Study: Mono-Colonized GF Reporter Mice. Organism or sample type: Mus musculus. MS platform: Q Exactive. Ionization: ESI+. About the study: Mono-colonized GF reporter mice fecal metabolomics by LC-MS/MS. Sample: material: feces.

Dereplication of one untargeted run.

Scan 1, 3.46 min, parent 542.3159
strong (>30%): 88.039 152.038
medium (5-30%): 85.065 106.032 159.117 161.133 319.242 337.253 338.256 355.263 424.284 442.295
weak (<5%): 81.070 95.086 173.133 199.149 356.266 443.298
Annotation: C28H48NO7S+; most likely C28H47NO7S as [M+H]+. No structure assigned. Confidence 0.92.
Peak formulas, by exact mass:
  85.065 = C5H9O+
  88.039 = C3H6NO2+
  95.086 = C7H11+
  106.032 = C3H8NOS+
  152.038 = C4H10NO3S+
  159.117 = C12H15+
  161.133 = C12H17+
  173.133 = C13H17+
  355.263 = C24H35O2+
  424.284 = C27H38NO3+
  442.295 = C27H40NO4+

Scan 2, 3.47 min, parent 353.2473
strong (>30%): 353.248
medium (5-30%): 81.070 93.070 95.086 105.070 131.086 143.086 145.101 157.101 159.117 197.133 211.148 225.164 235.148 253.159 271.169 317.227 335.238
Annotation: Ion formula C24H33O2+; adduct and structure open. Confidence 0.99.
Peak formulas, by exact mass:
  81.070 = C6H9+
  93.070 = C7H9+
  95.086 = C7H11+
  105.070 = C8H9+
  131.086 = C10H11+
  143.086 = C11H11+
  145.101 = C11H13+
  157.101 = C12H13+
  159.117 = C12H15+
  197.133 = C15H17+
  211.148 = C16H19+
  225.164 = C17H21+
  235.148 = C18H19+
  253.159 = C18H21O+
  271.169 = C18H23O2+ loss of C6H10
  317.227 = C24H29+ loss of 2 H2O
  335.238 = C24H31O+ loss of H2O
  353.248 = C24H33O2+ (precursor)

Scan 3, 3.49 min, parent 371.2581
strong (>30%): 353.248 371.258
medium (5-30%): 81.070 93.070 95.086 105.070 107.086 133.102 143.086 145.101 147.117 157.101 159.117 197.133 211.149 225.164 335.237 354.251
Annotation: Ion formula C24H35O3+; adduct and structure open. Possibly formed in the source. Confidence 1.00.
Peak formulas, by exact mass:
  81.070 = C6H9+
  93.070 = C7H9+
  95.086 = C7H11+
  105.070 = C8H9+
  107.086 = C8H11+
  133.102 = C10H13+
  143.086 = C11H11+
  145.101 = C11H13+
  147.117 = C11H15+
  157.101 = C12H13+
  159.117 = C12H15+
  197.133 = C15H17+
  211.149 = C16H19+
  225.164 = C17H21+
  335.237 = C24H31O+ loss of 2 H2O
  353.248 = C24H33O2+ loss of H2O
  371.258 = C24H35O3+ (precursor)

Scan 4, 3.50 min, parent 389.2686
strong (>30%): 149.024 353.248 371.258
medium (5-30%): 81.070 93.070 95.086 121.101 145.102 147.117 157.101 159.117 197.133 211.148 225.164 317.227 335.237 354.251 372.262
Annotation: Ion formula C24H37O4+; adduct and structure open. Confidence 1.00.
Peak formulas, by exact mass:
  81.070 = C6H9+
  93.070 = C7H9+
  95.086 = C7H11+
  121.101 = C9H13+
  145.102 = C11H13+
  147.117 = C11H15+
  149.024 = C8H5O3+
  157.101 = C12H13+
  159.117 = C12H15+
  197.133 = C15H17+
  211.148 = C16H19+
  225.164 = C17H21+
  317.227 = C24H29+ loss of H8O4
  335.237 = C24H31O+ loss of 3 H2O
  353.248 = C24H33O2+ loss of 2 H2O
  371.258 = C24H35O3+ loss of H2O

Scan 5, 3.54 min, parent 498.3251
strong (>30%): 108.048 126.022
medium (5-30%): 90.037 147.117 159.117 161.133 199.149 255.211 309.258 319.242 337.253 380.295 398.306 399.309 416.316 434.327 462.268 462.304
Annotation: C27H48NO5S+; most likely C27H47NO5S as [M+H]+. No structure assigned. Confidence 0.85.
Peak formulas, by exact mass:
  90.037 = C3H8NS+
  108.048 = C3H10NOS+
  126.022 = C2H8NO3S+
  147.117 = C11H15+
  159.117 = C12H15+
  161.133 = C12H17+
  199.149 = C15H19+
  255.211 = C19H27+
  319.242 = C24H31+
  337.253 = C24H33O+
  380.295 = C26H38NO+
  398.306 = C26H40NO2+
  416.316 = C26H42NO3+ loss of CH6O2S
  434.327 = C26H44NO4+ loss of CH4OS
  462.304 = C27H44NO3S+ loss of 2 H2O
Candidates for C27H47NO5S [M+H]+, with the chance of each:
  CC(CCC(=O)NCCS(C)=O)C1CCC2C3C(O)C(O)C4CC(O)CCC4(C)C3CCC12C (in silico) 0.17
  CC(CCC(=O)NCCS(C)=O)C1CCC2C3C(O)CC4CC(O)CCC4(C)C3CC(O)C12C 0.05
  something else 0.78

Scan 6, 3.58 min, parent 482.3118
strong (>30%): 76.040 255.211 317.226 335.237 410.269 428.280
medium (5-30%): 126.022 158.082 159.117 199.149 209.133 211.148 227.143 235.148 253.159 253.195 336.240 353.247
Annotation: C26H44NO7+; most likely C26H43NO7 as [M+H]+. No structure assigned. Class: Steroids and steroid derivatives. Confidence 0.93.
Peak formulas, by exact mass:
  76.040 = C2H6NO2+
  158.082 = C7H12NO3+
  159.117 = C12H15+
  199.149 = C15H19+
  209.133 = C16H17+
  211.148 = C16H19+
  227.143 = C16H19O+
  235.148 = C18H19+
  253.159 = C18H21O+
  253.195 = C19H25+
  255.211 = C19H27+
  317.226 = C24H29+
  335.237 = C24H31O+
  353.247 = C24H33O2+
  410.269 = C26H36NO3+ loss of H8O4
  428.280 = C26H38NO4+ loss of 3 H2O
Candidates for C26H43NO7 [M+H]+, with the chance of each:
  CC(CCC(=O)NCC(=O)O)C1CCC2C3C(O)CC4C(O)C(O)CCC4(C)C3CC(O)C12C 0.06
  CC(CCC(=O)NCC(=O)O)C1CCC2C3C(O)C(O)C4CC(O)CCC4(C)C3CC(O)C12C (in silico) 0.05
  CC(CCC(=O)NCC(=O)O)C1CCC2C3C(O)CC4CC(O)CC(O)C4(C)C3CC(O)C12C (in silico) 0.03
  something else 0.86

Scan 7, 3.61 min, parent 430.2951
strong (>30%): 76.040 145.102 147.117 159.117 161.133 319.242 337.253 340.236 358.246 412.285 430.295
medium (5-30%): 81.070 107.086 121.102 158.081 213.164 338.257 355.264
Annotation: Ion formula C26H40NO4+; adduct and structure open. Confidence 1.00.
Peak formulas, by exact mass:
  76.040 = C2H6NO2+
  81.070 = C6H9+
  107.086 = C8H11+
  121.102 = C9H13+
  145.102 = C11H13+
  147.117 = C11H15+
  158.081 = C7H12NO3+
  159.117 = C12H15+
  161.133 = C12H17+
  213.164 = C16H21+
  319.242 = C24H31+
  337.253 = C24H33O+ loss of C2H7NO3
  355.264 = C24H35O2+ loss of C2H5NO2
  412.285 = C26H38NO3+ loss of H2O
  430.295 = C26H40NO4+ (precursor)

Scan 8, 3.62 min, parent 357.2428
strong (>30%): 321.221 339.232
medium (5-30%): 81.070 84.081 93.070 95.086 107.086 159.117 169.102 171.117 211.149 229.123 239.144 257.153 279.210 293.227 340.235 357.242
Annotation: Formula only (level 4): ion C23H33O3+; adduct uncertain.
Peak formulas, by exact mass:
  81.070 = C6H9+
  93.070 = C7H9+
  95.086 = C7H11+
  107.086 = C8H11+
  159.117 = C12H15+
  169.102 = C13H13+
  171.117 = C13H15+
  211.149 = C16H19+
  229.123 = C15H17O2+
  239.144 = C17H19O+
  257.153 = C17H21O2+
  279.210 = C21H27+ loss of C2H6O3
  293.227 = C22H29+ loss of CH2O2 + H2O
  321.221 = C23H29O+ loss of 2 H2O
  339.232 = C23H31O2+ loss of H2O
  357.242 = C23H33O3+ (precursor)
